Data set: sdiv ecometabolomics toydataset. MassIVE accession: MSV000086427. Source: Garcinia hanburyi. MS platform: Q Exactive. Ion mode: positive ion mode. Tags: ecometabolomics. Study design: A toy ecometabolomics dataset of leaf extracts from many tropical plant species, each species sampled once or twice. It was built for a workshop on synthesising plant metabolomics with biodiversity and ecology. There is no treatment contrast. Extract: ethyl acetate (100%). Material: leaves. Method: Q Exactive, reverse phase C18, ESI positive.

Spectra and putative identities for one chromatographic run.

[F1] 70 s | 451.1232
163.039[17%] C9H7O3+
165.018[40%] C8H5O4+
191.034[18%] C10H7O4+
195.029[100%] C9H7O5+
219.029[42%] C11H7O5+
231.029[35%] C12H7O5+
261.039[24%] C13H9O6+ loss of C8H14O5
301.071[30%] C16H13O6+ loss of C5H10O5
313.071[14%] C17H13O6+ loss of C4H10O5
331.081[20%] C17H15O7+ loss of C4H8O4
355.081[25%] C19H15O7+ loss of C2H8O4
367.081[15%] C20H15O7+ loss of CH8O4
397.092[11%] C21H17O8+ loss of 3 H2O
415.102[16%] C21H19O9+ loss of 2 H2O
Result: [M+H]+, C21H22O11, O=C1CC(c2ccc(O)c(O)c2)Oc2cc(O)c(C3OC(CO)C(O)C(O)C3O)c(O)c21, 2-(3,4-dihydroxyphenyl)-5,7-dihydroxy-6-[3,4,5-trihydroxy-6-(hydroxymethyl)oxan-2-yl]-2,3-dihydrochromen-4-one [level 2]. Belongs to Phenylpropanoids and polyketides > Flavonoids.

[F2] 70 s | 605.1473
56.010[1%]
56.060[1%]
61.027[1%]
64.982[1%]
169.011[2%] C5H6NaO5+
201.026[2%] C4H9O9+
279.711[1%]
302.852[2%]
337.055[2%]
353.065[2%]
383.075[3%]
455.094[15%] C21H20NaO10+ loss of C5H10O5
473.106[29%] C21H22NaO11+ loss of C5H8O4
605.148[100%] C26H30NaO15+ precursor
Result: Composition C26H30NaO15+; not identified further.

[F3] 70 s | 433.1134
163.039[32%] C9H7O3+
165.019[45%] C8H5O4+
177.019[18%] C9H5O4+
183.029[18%] C8H7O5+
191.034[34%] C10H7O4+
219.029[100%] C11H7O5+
231.029[41%] C12H7O5+
249.040[15%] C12H9O6+ loss of C9H12O4
261.040[36%] C13H9O6+ loss of C8H12O4
301.071[42%] C16H13O6+ loss of C5H8O4
313.071[29%] C17H13O6+ loss of C4H8O4
355.082[53%] C19H15O7+ loss of C2H6O3
367.081[22%] C20H15O7+ loss of CH6O3
415.103[14%] C21H19O9+ loss of H2O
Result: Composition C21H21O10+; not identified further.

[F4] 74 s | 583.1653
163.039[12%] C9H7O3+
165.018[18%] C8H5O4+
191.034[13%] C10H7O4+
195.029[100%] C9H7O5+
219.029[34%] C11H7O5+
231.029[20%] C12H7O5+
261.039[16%] C13H9O6+
301.071[24%] C16H13O6+
313.071[16%] C17H13O6+
331.081[32%] C17H15O7+
355.081[26%] C19H15O7+
397.092[12%]
415.102[16%] C21H19O9+ loss of C5H12O6
433.113[29%] C21H21O10+ loss of C5H10O5
Result: Likely formula C26H30O15 ([M+H]+, ion C26H31O15+). Class: Flavonoids.

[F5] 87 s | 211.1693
93.071[5%] C7H9+ loss of C6H14O2
95.050[100%] C6H7O+ loss of C7H16O
95.086[25%] C7H11+ loss of C6H12O2
99.081[60%] C6H11O+ loss of C7H12O
107.086[13%] C8H11+ loss of C5H12O2
109.102[24%] C8H13+ loss of C5H10O2
119.086[10%]
133.101[30%] C10H13+ loss of C3H10O2
135.117[12%] C10H15+ loss of C3H8O2
137.096[77%] C9H13O+ loss of C4H10O
155.107[30%] C9H15O2+ loss of C4H8
175.149[13%] C13H19+ loss of 2 H2O
193.159[22%] C13H21O+ loss of H2O
211.169[35%] C13H23O2+ precursor
Result: Composition C13H23O2+; not identified further.

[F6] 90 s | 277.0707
127.039[7%] C6H7O3+ loss of C8H6O3
137.024[48%] C7H5O3+ loss of C7H8O3
167.034[100%] C8H7O4+ loss of C6H6O2
277.071[34%] C14H13O6+ precursor
Result: Likely formula C14H12O6 ([M+H]+, ion C14H13O6+). Class: Benzene and substituted derivatives.

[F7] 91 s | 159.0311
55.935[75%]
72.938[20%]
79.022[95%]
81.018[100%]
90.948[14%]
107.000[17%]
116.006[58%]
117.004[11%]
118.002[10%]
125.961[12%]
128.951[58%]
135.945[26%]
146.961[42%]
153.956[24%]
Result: No confident match or formula.

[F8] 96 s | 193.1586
67.055[4%]
81.071[4%] C6H9+ loss of C7H12O
85.065[14%] C5H9O+ loss of C8H12
93.071[8%] C7H9+ loss of C6H12O
95.086[14%] C7H11+ loss of C6H10O
99.081[100%] C6H11O+ loss of C7H10
107.086[15%] C8H11+ loss of C5H10O
109.102[32%] C8H13+ loss of C5H8O
119.086[5%] C9H11+ loss of C4H10O
133.101[14%] C10H13+ loss of C3H8O
135.117[20%] C10H15+ loss of C3H6O
137.096[13%] C9H13O+ loss of C4H8
175.148[10%] C13H19+ loss of H2O
193.159[65%] C13H21O+ precursor
Result: Composition C13H21O+; not identified further.

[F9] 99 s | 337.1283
99.045[39%] C5H7O2+
109.029[62%] C6H5O2+
159.080[20%] C11H11O+ loss of C6H10O6
187.076[53%] C12H11O2+ loss of C5H10O5
199.113[20%] C14H15O+ loss of C3H6O6
209.096[20%] C15H13O+ loss of C2H8O6
227.107[55%] C15H15O2+ loss of C2H6O5
229.122[19%] C15H17O2+ loss of C2H4O5
255.101[58%] C16H15O3+ loss of CH6O4
273.112[44%] C16H17O4+ loss of CH2O2 + H2O
283.098[28%] C17H15O4+ loss of 3 H2O
301.107[69%] C17H17O5+ loss of 2 H2O
319.118[100%] C17H19O6+ loss of H2O
337.128[27%] C17H21O7+ precursor
Result: Likely formula C17H20O7 ([M+H]+, ion C17H21O7+).

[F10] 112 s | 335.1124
69.071[69%] C5H9+
79.055[29%] C6H7+
109.029[100%] C6H5O2+
129.070[22%] C10H9+
175.039[21%] C10H7O3+ loss of C7H12O4
197.096[21%] C14H13O+ loss of C3H6O6
213.054[26%] C13H9O3+ loss of C4H10O4
225.091[33%] C15H13O2+ loss of C2H6O5
249.040[35%] C12H9O6+ loss of C5H10O
253.086[44%] C16H13O3+ loss of CH6O4
271.096[31%] C16H15O4+ loss of CH2O2 + H2O
299.092[25%] C17H15O5+ loss of 2 H2O
317.102[29%] C17H17O6+ loss of H2O
335.112[29%] C17H19O7+ precursor
Result: Ion formula probably C17H19O7+.

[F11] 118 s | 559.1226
153.018[100%] C7H5O4+
163.039[3%]
177.018[6%] C9H5O4+
231.065[6%] C13H11O4+
241.049[7%] C14H9O4+
269.044[19%] C15H9O5+
271.060[26%] C15H11O5+
297.039[19%] C16H9O6+
407.113[4%] C23H19O7+ loss of C7H4O4
423.071[11%] C22H15O9+ loss of C8H8O2
559.122[4%] C30H23O11+ precursor
Result: Composition C30H23O11+; not identified further. Class: Flavonoids.

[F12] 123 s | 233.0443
83.050[24%]
133.065[18%] C9H9O+ loss of C3O4
135.044[21%] C8H7O2+ loss of C4H2O3
149.060[21%] C9H9O2+ loss of C3O3
159.044[100%] C10H7O2+ loss of C2H2O3
161.060[26%] C10H9O2+ loss of C2O3
163.039[26%] C9H7O3+ loss of C3H2O2
177.055[31%] C10H9O3+ loss of C2O2
187.039[55%] C11H7O3+ loss of CH2O2
189.055[26%] C11H9O3+ loss of CO2
191.034[33%] C10H7O4+ loss of C2H2O
205.049[63%] C11H9O4+ loss of CO
215.034[34%] C12H7O4+ loss of H2O
233.044[27%] C12H9O5+ precursor
Result: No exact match. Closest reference: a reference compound, Cc1oc(=O)c2c(O)cc(O)c(C=O)c2c1C ([M+H]+ 235.0601), shifted by -2.0157 (-H2). (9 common, 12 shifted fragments) Formula C12H8O5, [M+H]+. Treat the relationship as a lead only.

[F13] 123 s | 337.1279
69.071[17%] C5H9+
99.045[7%] C5H7O2+
137.023[28%] C7H5O3+
155.034[7%] C7H7O4+ loss of C10H14O3
159.044[10%] C10H7O2+ loss of C7H14O5
161.059[8%] C10H9O2+ loss of C7H12O5
183.029[33%] C8H7O5+ loss of C9H14O2
187.039[13%] C11H7O3+ loss of C6H14O4
189.055[15%] C11H9O3+ loss of C6H12O4
191.034[15%] C10H7O4+ loss of C7H14O3
205.049[30%] C11H9O4+ loss of C6H12O3
215.034[32%]
233.044[100%] C12H9O5+ loss of C5H12O2
251.055[76%] C12H11O6+ loss of C5H10O
Result: Likely formula C17H20O7 ([M+H]+, ion C17H21O7+).

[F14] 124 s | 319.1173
109.029[33%] C6H5O2+
159.044[28%] C10H7O2+ loss of C7H12O4
187.039[23%] C11H7O3+ loss of C6H12O3
205.049[52%] C11H9O4+ loss of C6H10O2
213.055[31%] C13H9O3+ loss of C4H10O3
215.034[51%] C12H7O4+ loss of C5H12O2
217.050[35%] C12H9O4+ loss of C5H10O2
221.080[24%] C12H13O4+ loss of C5H6O2
233.045[100%] C12H9O5+ loss of C5H10O
255.101[48%] C16H15O3+ loss of CH2O2 + H2O
273.112[37%] C16H17O4+ loss of CH2O2
283.096[36%] C17H15O4+ loss of 2 H2O
301.107[59%] C17H17O5+ loss of H2O
319.117[25%] C17H19O6+ precursor
Result: Likely formula C17H18O6 ([M+H]+, ion C17H19O6+).

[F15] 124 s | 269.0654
99.045[4%] C5H7O2+ loss of C7H6O5
121.065[4%] C8H9O+ loss of C4H4O6
131.050[6%] C9H7O+ loss of C3H6O6
159.044[10%] C10H7O2+ loss of C2H6O5
161.060[5%] C10H9O2+ loss of C2H4O5
171.044[5%] C11H7O2+ loss of CH6O5
177.055[9%] C10H9O3+ loss of C2H4O4
187.039[14%] C11H7O3+ loss of CH6O4
189.055[13%] C11H9O3+ loss of CH4O4
205.049[33%] C11H9O4+ loss of CH2O2 + H2O
207.066[4%] C11H11O4+ loss of CH2O3
215.034[8%] C12H7O4+ loss of 3 H2O
233.044[100%] C12H9O5+ loss of 2 H2O
251.055[46%] C12H11O6+ loss of H2O
Result: Likely formula C12H12O7 ([M+H]+, ion C12H13O7+).

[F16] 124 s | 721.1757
85.029[6%] C4H5O2+
153.018[100%] C7H5O4+
163.039[3%]
231.065[8%] C13H11O4+
241.049[5%] C14H9O4+
269.044[24%] C15H9O5+
271.060[35%] C15H11O5+
297.039[35%] C16H9O6+
407.113[3%]
423.071[19%] C22H15O9+
433.091[3%]
559.123[27%] C30H23O11+ loss of C6H10O5
Result: Likely formula C36H32O16 ([M+H]+, ion C36H33O16+).

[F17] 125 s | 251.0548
81.034[14%] C5H5O+ loss of C7H6O5
95.013[11%] C5H3O2+ loss of C7H8O4
133.065[12%] C9H9O+ loss of C3H2O5
149.060[12%] C9H9O2+ loss of C3H2O4
159.044[69%] C10H7O2+ loss of C2H4O4
161.060[17%] C10H9O2+ loss of C2H2O4
163.039[17%] C9H7O3+ loss of C3H4O3
177.055[24%] C10H9O3+ loss of C2H2O3
187.039[55%] C11H7O3+ loss of CH2O2 + H2O
189.055[22%] C11H9O3+ loss of CH2O3
191.034[31%] C10H7O4+ loss of C2H4O2
205.050[86%] C11H9O4+ loss of CH2O2
215.034[69%] C12H7O4+ loss of 2 H2O
233.044[100%] C12H9O5+ loss of H2O
Result: Composition C12H11O6+; not identified further. Co-elutes with F13, which gives this ion as a fragment: possibly formed in the source.

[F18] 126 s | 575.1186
153.018[85%] C7H5O4+
177.019[12%] C9H5O4+
227.034[4%] C13H7O4+
231.065[14%] C13H11O4+
241.050[35%] C14H9O4+
269.045[87%] C15H9O5+
271.060[67%] C15H11O5+
297.040[95%] C16H9O6+
317.029[5%] C15H9O8+
405.098[4%] C23H17O7+ loss of C7H6O5
423.071[100%] C22H15O9+ loss of C8H8O3
431.077[3%] C24H15O8+ loss of C6H8O4
557.105[7%]
575.120[7%] C30H23O12+ precursor
Result: Level 3: related to the [M+H]+ ion of Kolaflavanone, COc1ccc(C2Oc3c(c(O)cc(O)c3C3C(=O)c4c(O)cc(O)cc4OC3c3ccc(O)cc3)C(=O)C2O)cc1O, with -CH2 (-14.0157 Da). 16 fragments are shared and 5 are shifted. That gives C30H22O12 ([M+H]+). Suggests one CH2 fewer (demethylated form or lower homolog).

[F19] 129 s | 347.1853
109.102[11%] C8H13+
119.086[16%] C9H11+
135.081[34%] C9H11O+
137.096[13%] C9H13O+
147.081[20%] C10H11O+
149.096[67%] C10H13O+ loss of C10H14O4
161.096[13%] C11H13O+ loss of C9H14O4
175.075[12%] C11H11O2+ loss of C9H16O3
265.159[14%] C19H21O+ loss of CH6O4
283.171[17%] C19H23O2+ loss of CH2O2 + H2O
293.154[11%] C20H21O2+ loss of 3 H2O
311.164[27%] C20H23O3+ loss of 2 H2O
329.175[100%] C20H25O4+ loss of H2O
347.185[35%] C20H27O5+ precursor
Result: Composition C20H27O5+; not identified further.

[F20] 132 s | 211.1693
71.050[8%] C4H7O+ loss of C9H16O
93.071[8%] C7H9+ loss of C6H14O2
95.050[20%] C6H7O+ loss of C7H16O
95.086[29%] C7H11+ loss of C6H12O2
99.045[13%] C5H7O2+ loss of C8H16
99.081[100%] C6H11O+ loss of C7H12O
107.086[7%] C8H11+ loss of C5H12O2
109.102[29%] C8H13+ loss of C5H10O2
135.117[12%] C10H15+ loss of C3H8O2
137.096[21%] C9H13O+ loss of C4H10O
155.107[29%] C9H15O2+ loss of C4H8
175.148[7%] C13H19+ loss of 2 H2O
193.159[16%] C13H21O+ loss of H2O
211.169[24%] C13H23O2+ precursor
Result: Composition C13H23O2+; not identified further.
